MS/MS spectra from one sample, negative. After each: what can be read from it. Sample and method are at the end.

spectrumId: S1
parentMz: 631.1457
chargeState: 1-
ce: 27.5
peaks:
  341.0665: 100  # C18H13O7-
  451.1032: 77  # C24H19O9-
  189.0193: 46
  217.0140: 34
  109.0295: 30  # C6H5O2-
  367.0817: 29
  177.0193: 22  # C9H5O4-
  135.0453: 20  # C8H7O2-
  477.1181: 16
  215.0351: 14  # C12H7O4-
  123.0453: 14  # C7H7O2-
  203.0349: 13  # C11H7O4-
  219.0299: 13  # C11H7O5-
  191.0349: 11  # C10H7O4-
  231.0300: 11  # C12H7O5-
  190.0272: 9
  151.0399: 9  # C8H7O3-
  161.0244: 9  # C9H5O3-
Result: Ion C33H27O13-, likely [M-H]- of C33H28O13; structure open. Estimated probability 0.94.

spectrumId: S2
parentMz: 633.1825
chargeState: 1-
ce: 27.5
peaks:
  119.0503: 100  # C8H7O-
  457.1350: 67  # C20H25O12-
  163.0401: 65  # C9H7O3-
  134.0375: 35  # C8H6O2-•
  193.0505: 25  # C10H9O4-
  72.9931: 18  # C2HO3-
  633.1810: 17  # C30H33O15- precursor
  439.1242: 14  # C20H23O11-
  175.0397: 12  # C10H7O3-
  160.0167: 10
  178.0273: 8
  149.0605: 5  # C9H9O2-
  61.9883: 5
  145.0300: 4  # C9H5O2-
  135.0457: 4  # C8H7O2-
  458.1383: 4
  59.0138: 4  # C2H3O2-
  161.0247: 4
Result: Ion C30H33O15-, likely [M-H]- of C30H34O15; structure open. Estimated probability 0.99.

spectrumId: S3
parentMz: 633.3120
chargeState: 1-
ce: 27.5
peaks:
  633.3124: 100  # C30H49O14- precursor
  125.0973: 66  # C8H13O-
  187.0975: 29  # C9H15O4-
  195.1028: 21  # C11H15O3-
  185.1182: 20  # C10H17O3-
  227.1291: 14  # C12H19O4-
  213.1133: 10  # C11H17O4-
  97.0658: 8  # C6H9O-
  59.0139: 7  # C2H3O2-
  61.9883: 7
  201.1135: 6  # C10H17O4-
  123.0818: 6  # C8H11O-
  71.0139: 6  # C3H3O2-
  101.0244: 5  # C4H5O3-
  423.1859: 5
  449.2021: 5
  57.0345: 4  # C3H5O-
  253.0928: 4  # C9H17O8-
Result: Ion formula C30H49O14-; adduct and structure open. Estimated probability 0.98.

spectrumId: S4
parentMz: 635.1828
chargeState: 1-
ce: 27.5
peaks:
  131.0715: 100  # C6H11O3-
  263.0772: 50  # C10H15O8-
  85.0659: 17  # C5H9O-
  112.9883: 13  # C4HO4-
  149.0096: 10  # C4H5O6-
  59.0138: 10  # C2H3O2-
  87.0088: 8  # C3H3O3-
  135.0456: 5  # C8H7O2-
  103.0038: 5  # C3H3O4-
  173.0455: 4  # C7H9O5-
  371.0974: 4
  71.0502: 4
  132.0753: 2
Result: Formula only (level 4): ion C26H35O18-; adduct uncertain.

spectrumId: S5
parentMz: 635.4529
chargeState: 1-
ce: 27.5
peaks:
  59.0138: 100  # C2H3O2-
  89.0245: 4
  71.0139: 2
Result: Formula only (level 4): C37H64O8, [M-H]-.

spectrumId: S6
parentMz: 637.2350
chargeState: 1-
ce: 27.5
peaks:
  227.1287: 100  # C12H19O4-
  183.1389: 65  # C11H19O2-
  165.1284: 25  # C11H17O-
  59.0138: 17  # C2H3O2-
  389.1812: 13  # C18H29O9-
  251.1287: 11  # C14H19O4-
  71.0139: 10  # C3H3O2-
  101.0244: 10  # C4H5O3-
  431.1919: 9  # C20H31O10-
  73.0295: 8  # C3H5O2-
  113.0243: 6  # C5H5O3-
  293.1393: 6  # C16H21O5-
  89.0244: 5  # C3H5O3-
  207.1390: 4  # C13H19O2-
  228.1317: 4
  85.0295: 4
  61.9883: 4
  209.1183: 2
Result: Ion formula C27H41O17-; adduct and structure open. Estimated probability 0.98.

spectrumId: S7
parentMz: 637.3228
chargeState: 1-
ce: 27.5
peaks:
  619.3121: 100  # C33H47O11-
  637.3225: 17  # C33H49O12- precursor
  383.2228: 14  # C24H31O4-
  401.2334: 13  # C24H33O5-
  231.1389: 13  # C15H19O2-
  620.3156: 12
  59.0138: 12  # C2H3O2-
  209.1182: 10  # C12H17O3-
  125.0973: 10  # C8H13O-
  71.0138: 9  # C3H3O2-
  101.0245: 6  # C4H5O3-
  213.1284: 6  # C15H17O-
  419.2440: 4
  113.0245: 4
  185.1185: 4
  187.1490: 4
  87.0087: 4
  89.0246: 4
Result: Ion formula probably C33H49O12-. Estimated probability 0.56.

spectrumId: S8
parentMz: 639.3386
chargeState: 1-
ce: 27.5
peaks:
  621.3280: 100  # C33H49O11-
  171.1028: 88  # C9H15O3-
  639.3386: 67  # C33H51O12- precursor
  403.2488: 55  # C24H35O5-
  249.1497: 41  # C15H21O3-
  233.1545: 33  # C15H21O2-
  385.2379: 32  # C24H33O4-
  209.1185: 29  # C12H17O3-
  59.0138: 27  # C2H3O2-
  211.1337: 25  # C12H19O3-
  71.0138: 25  # C3H3O2-
  421.2583: 18
  61.9883: 16
  235.0826: 15  # C9H15O7-
  622.3333: 15
  101.0244: 15  # C4H5O3-
  125.0971: 13  # C8H13O-
  87.0087: 12  # C3H3O3-
Result: Ion formula probably C33H51O12-. Estimated probability 0.63.

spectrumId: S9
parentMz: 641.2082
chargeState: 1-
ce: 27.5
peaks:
  641.2087: 100  # C29H37O16- precursor
  150.0323: 50  # C8H6O3-•
  165.0556: 40  # C9H9O3-
  195.0661: 25  # C10H11O4-
  249.0612: 23  # C9H13O8-
  113.0245: 21  # C5H5O3-
  85.0295: 21  # C4H5O2-
  75.0087: 20  # C2H3O3-
  71.0138: 20  # C3H3O2-
  59.0138: 18  # C2H3O2-
  267.0717: 14  # C9H15O9-
  149.0247: 12  # C8H5O3-
  444.1282: 11  # C19H24O12-•
  99.0088: 10  # C4H3O3-
  151.0402: 10  # C8H7O3-
  623.1996: 9  # C29H35O15-
  343.1170: 9
  72.9931: 8  # C2HO3-
Result: Ion C29H37O16-, likely [M-H]- of C29H38O16; structure open. Class: Lignan glycosides. Estimated probability 1.00.

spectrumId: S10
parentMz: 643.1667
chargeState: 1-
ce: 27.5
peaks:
  191.0561: 100  # C7H11O6-
  341.0664: 26  # C18H13O7-
  451.1035: 18  # C24H19O9-
  173.0453: 14  # C7H9O5-
  85.0295: 13  # C4H5O2-
  353.0880: 8  # C16H17O9-
  93.0345: 7  # C6H5O-
  189.0189: 6
  135.0453: 6  # C8H7O2-
  109.0294: 6  # C6H5O2-
  289.0717: 5  # C15H13O6-
  179.0347: 5  # C9H7O4-
  217.0147: 5
  177.0195: 4  # C9H5O4-
  123.0454: 4
  127.0402: 3
  137.0244: 3
  151.0399: 3
Result: Ion C31H31O15-, likely [M-H]- of C31H32O15; structure open. Estimated probability 0.99.

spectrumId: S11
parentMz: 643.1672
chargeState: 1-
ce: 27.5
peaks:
  191.0563: 100  # C7H11O6-
  341.0668: 30  # C18H13O7-
  451.1038: 25  # C24H19O9-
  85.0296: 13  # C4H5O2-
  189.0193: 10
  173.0455: 7  # C7H9O5-
  217.0146: 7
  109.0294: 7  # C6H5O2-
  289.0723: 7  # C15H13O6-
  177.0193: 6  # C9H5O4-
  93.0347: 6  # C6H5O-
  135.0456: 5  # C8H7O2-
  353.0874: 5  # C16H17O9-
  179.0349: 4
  137.0243: 4
  151.0400: 4
  123.0455: 3
  219.0299: 3
Result: Ion formula C31H31O15-; adduct and structure open. Estimated probability 0.99.

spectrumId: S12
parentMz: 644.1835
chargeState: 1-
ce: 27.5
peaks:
  273.0769: 100  # C15H13O5-
  167.0350: 83  # C8H7O4-
  581.1873: 62
  61.9883: 57
  123.0453: 25  # C7H7O2-
  125.0245: 18  # C6H5O3-
  119.0502: 8  # C8H7O-
  179.0349: 8  # C9H7O4-
  93.0346: 7  # C6H5O-
  81.0346: 7  # C5H5O-
  582.1891: 7
  274.0800: 5
  83.0139: 3
  149.0242: 2
  135.0450: 2
  151.0036: 2
  306.0760: 2
  59.0137: 2
Result: Level 4: C27H34NO17-.

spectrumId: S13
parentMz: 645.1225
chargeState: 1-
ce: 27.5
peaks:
  609.1466: 100  # C27H29O16-
  309.0406: 79  # C17H9O6-
  327.0511: 71  # C17H11O7-
  357.0616: 34  # C18H13O8-
  429.0834: 18
  489.1036: 14
  133.0297: 13  # C8H5O2-
  297.0403: 11  # C16H9O6-
  298.0476: 10
  299.0555: 10
  610.1482: 8
  310.0444: 6
  285.0398: 5
  175.0037: 5
  328.0547: 5
  284.0330: 5
  369.0613: 4
  59.0138: 3  # C2H3O2-
Result: [M+Cl]- of C27H30O16; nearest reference c12c(O)cc(O)c(C3OC(CO)C(O)C(O)C3OC3OC(CO)C(O)C(O)C3O)c1oc(-c1ccc(O)c(O)c1)cc2=O, or a close isomer. (Phenylpropanoids and polyketides > Flavonoids). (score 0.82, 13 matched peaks).

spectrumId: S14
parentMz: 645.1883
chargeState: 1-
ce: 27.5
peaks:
  645.1884: 100  # C24H37O20- precursor
  71.0139: 47  # C3H3O2-
  85.0295: 33  # C4H5O2-
  113.0245: 33  # C5H5O3-
  59.0138: 32  # C2H3O2-
  585.1664: 19  # C22H33O18-
  73.0295: 10  # C3H5O2-
  101.0245: 9  # C4H5O3-
  95.0138: 8  # C5H3O2-
  87.0087: 7  # C3H3O3-
  131.0349: 6  # C5H7O4-
  173.0458: 6  # C7H9O5-
  83.0137: 6  # C4H3O2-
  245.0665: 5  # C10H13O7-
  111.0089: 5  # C5H3O3-
  305.0882: 4  # C12H17O9-
  513.1459: 4  # C19H29O16-
  57.0343: 4  # C3H5O-
Result: Ion formula probably C24H37O20-. Estimated probability 0.74.

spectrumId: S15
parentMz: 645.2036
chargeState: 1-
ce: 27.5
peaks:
  159.1028: 100  # C8H15O3-
  291.1086: 63  # C12H19O8-
  112.9882: 18  # C4HO4-
  113.0972: 17  # C7H13O-
  59.0138: 16  # C2H3O2-
  87.0088: 8  # C3H3O3-
  103.0037: 8  # C3H3O4-
  191.0559: 3
  130.9985: 3
  292.1118: 2
  173.0455: 2
Result: Level 4: C28H37O17-.

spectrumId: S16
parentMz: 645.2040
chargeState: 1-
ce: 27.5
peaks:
  159.1027: 100  # C8H15O3-
  291.1085: 66  # C12H19O8-
  112.9881: 24  # C4HO4-
  59.0138: 17  # C2H3O2-
  87.0088: 12  # C3H3O3-
  103.0036: 10  # C3H3O4-
  191.0558: 8  # C7H11O6-
  99.0816: 5  # C6H11O-
  113.0973: 5  # C7H13O-
  292.1123: 3
  130.9987: 3
  173.0455: 3
  160.1059: 3
  609.1483: 2
  289.0723: 2
  135.0454: 2
  179.0352: 2
  192.0589: 2
Result: Level 4: C28H37O17-.

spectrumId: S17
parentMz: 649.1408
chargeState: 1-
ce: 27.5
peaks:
  163.0401: 100  # C9H7O3-
  119.0503: 49  # C8H7O-
  295.0460: 32  # C13H11O8-
  149.0091: 16  # C4H5O6-
  87.0087: 9  # C3H3O3-
  112.9881: 8  # C4HO4-
  191.0564: 6  # C7H11O6-
  353.0874: 5  # C16H17O9-
  59.0138: 5  # C2H3O2-
  135.0451: 4
  179.0347: 4
  164.0433: 3
  103.0036: 3
Result: Ion C29H29O17-, likely [M-H]- of C29H30O17; structure open. Estimated probability 0.93.

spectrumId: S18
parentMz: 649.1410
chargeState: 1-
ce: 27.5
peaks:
  149.0092: 100  # C4H5O6-
  163.0401: 60  # C9H7O3-
  119.0503: 48  # C8H7O-
  295.0458: 17  # C13H11O8-
  87.0089: 16  # C3H3O3-
  191.0563: 10  # C7H11O6-
  59.0137: 7  # C2H3O2-
  72.9931: 5  # C2HO3-
  353.0888: 5  # C16H17O9-
  135.0450: 4  # C8H7O2-
  179.0349: 4
  103.0038: 4
  70.9941: 3
  112.9880: 3
  164.0428: 2
Result: Ion C29H29O17-, likely [M-H]- of C29H30O17; structure open. Estimated probability 0.93.

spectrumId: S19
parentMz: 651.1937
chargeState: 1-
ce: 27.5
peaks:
  211.0764: 100  # C14H11O2-
  119.0503: 77  # C8H7O-
  651.1929: 63  # C30H35O16- precursor
  163.0401: 52  # C9H7O3-
  283.0976: 26  # C17H15O4-
  239.1078: 19  # C16H15O2-
  210.0687: 18  # C14H10O2-•
  93.0346: 10  # C6H5O-
  177.0555: 9  # C10H9O3-
  149.0092: 7  # C4H5O6-
  71.0138: 6  # C3H3O2-
  237.0924: 5  # C16H13O2-
  489.1394: 5
  212.0795: 4
  164.0432: 3
  115.0038: 3
  120.0537: 3
  145.0656: 2
Result: Ion C30H35O16-, likely [M-H]- of C30H36O16; structure open. Estimated probability 0.99.

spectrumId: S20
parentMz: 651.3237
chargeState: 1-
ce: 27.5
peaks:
  125.0973: 100  # C8H13O-
  633.3123: 75  # C30H49O14-
  187.0976: 70  # C9H15O4-
  651.3230: 64  # C30H51O15- precursor
  607.2975: 45  # C28H47O14-
  209.1183: 30  # C12H17O3-
  201.1134: 27  # C10H17O4-
  61.9884: 20
  59.0139: 19  # C2H3O2-
  297.0408: 14  # C16H9O6-
  71.0139: 14  # C3H3O2-
  97.0658: 12  # C6H9O-
  423.1870: 12  # C18H31O11-
  459.0743: 11
  634.3150: 10
  113.0246: 10  # C5H5O3-
  123.0820: 9  # C8H11O-
  101.0242: 9  # C4H5O3-
Result: Level 4: C30H51O15-.

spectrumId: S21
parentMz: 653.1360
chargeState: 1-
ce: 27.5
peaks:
  88.9881: 100  # C2HO4-
  563.1406: 28  # C26H27O14-
  293.0456: 28  # C17H9O5-
  60.9931: 18  # CHO3-
  413.0874: 11  # C21H17O9-
  59.0138: 7  # C2H3O2-
  71.0138: 4  # C3H3O2-
  564.1401: 3
  89.0245: 2
Result: Level 4: C28H30O18 | [M-H]-.

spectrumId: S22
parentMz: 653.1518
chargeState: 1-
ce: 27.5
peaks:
  285.0405: 100  # C15H9O6-
  653.1518: 73  # C32H29O15- precursor
  284.0328: 42  # C15H8O6-•
  299.0562: 21  # C16H11O6-
  353.0880: 15  # C16H17O9-
  190.0274: 11  # C10H6O4-•
  191.0351: 9  # C10H7O4-
  133.0297: 7  # C8H5O2-
  176.0115: 7
  175.0038: 5
  151.0039: 5
  286.0441: 5
  205.0508: 4  # C11H9O4-
  149.0246: 4
  175.0399: 3
  107.0140: 3
  199.0406: 2
  256.0375: 2
Result: Ion C32H29O15-, likely [M-H]- of C32H30O15; structure open. Class: Flavonoids. Estimated probability 0.99.
Ranked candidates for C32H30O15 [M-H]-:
  COc1cc(C=CC(=O)OCC2OC(Oc3cc(O)c4c(=O)cc(-c5ccc(O)c(O)c5)oc4c3)C(O)C(O)C2O)cc(OC)c1O (in silico), p=0.09
  COc1cc(C=CC(=O)OC2C(Oc3cc(O)c4c(=O)cc(-c5ccc(O)c(O)c5)oc4c3)OC(CO)C(O)C2O)cc(OC)c1O (in silico), p=0.04
  something else, p=0.87

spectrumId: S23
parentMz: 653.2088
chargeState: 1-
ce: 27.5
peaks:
  653.2083: 100  # C30H37O16- precursor
  59.0138: 91  # C2H3O2-
  72.9930: 38  # C2HO3-
  87.0088: 33  # C3H3O3-
  103.0038: 31  # C3H3O4-
  341.1393: 29  # C20H21O5-
  112.9881: 26  # C4HO4-
  326.1155: 19  # C19H18O5-•
  311.0924: 16  # C18H15O5-
  473.1458: 15  # C24H25O10-
  130.9987: 12  # C4H3O5-
  89.0245: 11  # C3H5O3-
  411.1437: 8
  179.0559: 8  # C6H11O6-
  71.0138: 7  # C3H3O2-
  283.0977: 7  # C17H15O4-
  75.0087: 6  # C2H3O3-
  101.0245: 4  # C4H5O3-
Result: Ion C30H37O16-, likely [M-H]- of C30H38O16; structure open. Estimated probability 0.97.

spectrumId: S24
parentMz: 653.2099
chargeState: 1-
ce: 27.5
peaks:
  59.0138: 100  # C2H3O2-
  112.9881: 84  # C4HO4-
  341.1391: 53  # C20H21O5-
  311.0926: 35  # C18H15O5-
  103.0037: 35  # C3H3O4-
  89.0244: 33  # C3H5O3-
  326.1155: 31  # C19H18O5-•
  491.1581: 29  # C24H27O11-
  87.0087: 28  # C3H3O3-
  653.2111: 26  # C30H37O16- precursor
  179.0574: 26
  71.0138: 24  # C3H3O2-
  128.0354: 21
  143.0461: 18
  119.0349: 16  # C4H7O4-
  72.9931: 16  # C2HO3-
  113.0245: 16  # C5H5O3-
  101.0244: 14  # C4H5O3-
Result: Ion formula C30H37O16-; adduct and structure open. Estimated probability 0.99.

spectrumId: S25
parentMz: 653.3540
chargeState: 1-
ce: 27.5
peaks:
  211.1338: 100  # C12H19O3-
  223.1338: 81  # C13H19O3-
  459.2233: 9  # C22H35O10-
  205.1232: 8  # C13H17O2-
  195.1390: 8  # C12H19O2-
  253.0930: 8  # C9H17O8-
  183.1388: 7  # C11H19O2-
  447.2236: 5  # C21H35O10-
  59.0138: 5  # C2H3O2-
  61.9883: 4
  212.1373: 4
  235.0823: 4
  101.0245: 3
  71.0138: 3
  224.1373: 3
  167.1081: 2
  179.1439: 2
  69.0344: 2
Result: Ion formula probably C34H53O12-. Estimated probability 0.75.

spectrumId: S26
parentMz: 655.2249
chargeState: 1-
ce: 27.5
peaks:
  59.0139: 100  # C2H3O2-
  523.2188: 97  # C26H35O11-
  112.9882: 84  # C4HO4-
  655.2244: 77  # C30H39O16- precursor
  87.0088: 49  # C3H3O3-
  361.1655: 41  # C20H25O6-
  103.0038: 33  # C3H3O4-
  72.9932: 28  # C2HO3-
  130.9987: 18  # C4H3O5-
  207.0123: 12
  524.2206: 11
  165.0558: 10  # C9H9O3-
  71.0138: 9  # C3H3O2-
  75.0088: 7  # C2H3O3-
  85.0294: 6  # C4H5O2-
  89.0245: 5  # C3H5O3-
  101.0244: 5  # C4H5O3-
  84.9931: 5  # C3HO3-
Result: Ion formula probably C30H39O16-. Estimated probability 0.82.

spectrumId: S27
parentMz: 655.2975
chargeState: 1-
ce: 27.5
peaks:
  655.2968: 100  # C32H47O14- precursor
  197.1183: 65  # C11H17O3-
  195.1026: 61  # C11H15O3-
  179.1075: 9  # C11H15O2-
  211.1338: 8  # C12H19O3-
  59.0138: 7  # C2H3O2-
  637.3228: 7
  71.0139: 6  # C3H3O2-
  151.1130: 6  # C10H15O-
  69.0346: 5  # C4H5O-
  161.0973: 5  # C11H13O-
  253.0928: 5  # C9H17O8-
  101.0244: 4  # C4H5O3-
  207.1025: 4  # C12H15O3-
  225.1135: 4  # C12H17O4-
  401.2317: 4
  167.1076: 3  # C10H15O2-
  149.0970: 3  # C10H13O-
Result: Ion formula probably C32H47O14-. Estimated probability 0.68.

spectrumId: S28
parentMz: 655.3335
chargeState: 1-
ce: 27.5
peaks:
  211.1339: 100  # C12H19O3-
  637.3228: 89  # C33H49O12-
  207.1026: 50  # C12H15O3-
  655.3282: 47  # C33H51O13- precursor
  401.2337: 44  # C24H33O5-
  225.1132: 34  # C12H17O4-
  383.2231: 24  # C24H31O4-
  61.9883: 21
  59.0138: 20  # C2H3O2-
  109.0660: 19  # C7H9O-
  185.1183: 19  # C10H17O3-
  419.2433: 19  # C24H35O6-
  71.0138: 19  # C3H3O2-
  209.1182: 15  # C12H17O3-
  101.0245: 15  # C4H5O3-
  195.1027: 14  # C11H15O3-
  197.1184: 13  # C11H17O3-
  163.1127: 12  # C11H15O-
Result: Ion formula probably C33H51O13-. Estimated probability 0.81.

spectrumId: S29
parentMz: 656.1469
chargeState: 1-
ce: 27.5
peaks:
  293.0456: 100  # C17H9O5-
  593.1511: 89
  413.0872: 35  # C21H17O9-
  61.9883: 31
  59.0138: 16  # C2H3O2-
  594.1528: 10
  71.0138: 10  # C3H3O2-
  117.0346: 8  # C8H5O-
  175.0038: 7
  294.0486: 6
  89.0247: 5  # C3H5O3-
  311.0558: 5  # C17H11O6-
  173.0246: 5
  101.0245: 3
  282.0537: 3
  281.0454: 2
  269.0455: 2
  113.0244: 2
Result: Level 4: C27H30NO18-.

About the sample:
Study organism: Tamarindus indica
MS platform: Q Exactive
Study: Reference metabolome of Tamarindus indica, several tissues, redundant spectra removed
